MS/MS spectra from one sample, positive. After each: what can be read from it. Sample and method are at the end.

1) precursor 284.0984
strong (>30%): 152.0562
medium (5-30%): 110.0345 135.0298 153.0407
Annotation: Ion C10H14N5O5+, likely [M+H]+ of C10H13N5O5; structure open. Eluted at 0.7 min.
Possible structures for C10H13N5O5 [M+H]+ (probability): Guanosine, Nc1nc2c(ncn2C2OC(CO)C(O)C2O)c(=O)[nH]1: 0.43; not listed: 0.57
Annotated peaks: 153.0407: C5H5N4O2+; 152.0562: C4H10NO5+; 110.0345: C4H4N3O+

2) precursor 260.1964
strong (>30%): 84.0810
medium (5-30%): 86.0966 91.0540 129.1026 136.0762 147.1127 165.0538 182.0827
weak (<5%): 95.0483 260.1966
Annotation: Level 3: C12H25N3O3 | [M+H]+ | H-Lys-Leu-OH or isomer | CC(C)CC(NC(=O)C(N)CCCCN)C(=O)O Could also be Lysyl-Isoleucine (CCC(C)C(NC(=O)C(N)CCCCN)C(=O)O). Eluted at 0.7 min.
Annotated peaks: 260.1966: precursor; 147.1127: C6H15N2O2+; 129.1026: C6H13N2O+; 86.0966: C5H12N+; 84.0810: C5H10N+

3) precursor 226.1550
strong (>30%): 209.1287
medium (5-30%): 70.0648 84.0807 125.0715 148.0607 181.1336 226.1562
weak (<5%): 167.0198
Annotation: Ion C11H20N3O2+, likely [M+H]+ of C11H19N3O2; structure open. Class: Carboxylic acids and derivatives. Eluted at 0.7 min.
Possible structures for C11H19N3O2 [M+H]+ (probability): NCCCCC1NC(=O)C2CCCN2C1=O: 0.30; not listed: 0.70
Annotated peaks: 226.1562: precursor; 209.1287: C11H17N2O2+; 181.1336: C10H17N2O+; 125.0715: C6H9N2O+; 84.0807: C5H10N+; 70.0648: C4H8N+

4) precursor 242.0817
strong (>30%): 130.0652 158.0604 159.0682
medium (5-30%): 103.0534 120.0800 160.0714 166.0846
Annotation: Ion C14H12NO3+; neutral C14H11NO3, RDBE 10; structure open. Eluted at 1.5 min.
Annotated peaks: 159.0682: C10H9NO+•; 158.0604: C10H8NO+; 130.0652: C9H8N+

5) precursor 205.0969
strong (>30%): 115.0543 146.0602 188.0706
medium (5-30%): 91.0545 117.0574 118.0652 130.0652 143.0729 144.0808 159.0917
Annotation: Putatively Tryptophan (C11H12N2O2, [M+H]+): C(N)(Cc1c[nH]c2ccccc12)C(=O)O. Eluted at 2.3 min.
Annotated peaks: 188.0706: C11H10NO2+; 159.0917: C10H11N2+ tryptophan immonium; 146.0602: C9H8NO+; 144.0808: C10H10N+; 143.0729: C10H9N+•; 130.0652: C9H8N+ indolylmethyl (quinolinium); 118.0652: C8H8N+ (piece *c1c[nH]c2ccccc12); 117.0574: C8H7N+•; 115.0543: C9H7+; 91.0545: C7H7+

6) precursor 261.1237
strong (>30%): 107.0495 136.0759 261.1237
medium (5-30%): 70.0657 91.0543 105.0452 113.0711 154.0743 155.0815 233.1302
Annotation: Neutral formula C14H16N2O3 ([M+H]+); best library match cyclo(tyrosyl-prolyl), SMILES O=C1C(Cc2ccc(O)cc2)N=C(O)C2CCCN12. Isomers are not excluded. Eluted at 2.9 min.
Annotated peaks: 261.1237: precursor; 233.1302: C13H17N2O2+; 155.0815: C7H11N2O2+ (piece *C1N=C(O)C2CCCN2C1=O); 154.0743: C7H10N2O2+•; 136.0759: C8H10NO+ tyrosine immonium; 113.0711: C5H9N2O+; 107.0495: C7H7O+ hydroxybenzyl; 105.0452: C6H5N2+; 91.0543: C7H7+ benzyl/tropylium; 70.0657: C4H8N+ pyrrolinium (proline/pyrrolidine immonium)

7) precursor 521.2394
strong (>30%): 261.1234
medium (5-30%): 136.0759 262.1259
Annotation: Ion formula C28H33N4O6+; adduct and structure open. Eluted at 2.9 min.
Annotated peaks: 261.1234: C14H17N2O3+; 136.0759: C8H10NO+

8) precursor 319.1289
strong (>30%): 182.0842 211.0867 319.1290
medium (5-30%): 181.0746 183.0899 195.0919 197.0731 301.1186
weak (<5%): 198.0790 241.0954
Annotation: Ion C16H19N2O5+, likely [M+H]+ of C16H18N2O5; structure open. Eluted at 3.1 min.
Possible structures for C16H18N2O5 [M+H]+ (probability): 1-(1H-benzo[f]benzimidazol-2-yl)pentane-1,2,3,4,5-pentol, OCC(O)C(O)C(O)C(O)c1nc2cc3ccccc3cc2[nH]1: 0.15; 1-(1H-perimidin-2-yl)pentane-1,2,3,4,5-pentol, OCC(O)C(O)C(O)C(O)C1=Nc2cccc3cccc(c23)N1: 0.13; 1-(9H-pyrido[3,4-b]indol-1-yl)pentane-1,2,3,4,5-pentol, OCC(O)C(O)C(O)C(O)c1nccc2c1[nH]c1ccccc12 (in silico): 0.12; OCc1cc2c([nH]c3ccccc32)c(C(O)C(O)C(O)CO)n1: 0.05; not listed: 0.55
Annotated peaks: 319.1290: precursor; 301.1186: C16H17N2O4+; 211.0867: C13H11N2O+; 195.0919: C13H11N2+; 182.0842: C12H10N2+•; 181.0746: C9H11NO3+•

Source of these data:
Instrument: ESI-qQTOF Impact II
Sample metadata: medium: A1 medium; extract: ethyl acetate crude extract; run type: medium control; method: positive mode LC-MS/MS
Study: Streptomyces sp. BRA-346 HeterologousExpression
Keywords: Marine Bacteria, Heterologous Expression, Epoxyketone peptides, Proteasome inhibitors, Metabolomics, NP3_MS_Workflow
Repository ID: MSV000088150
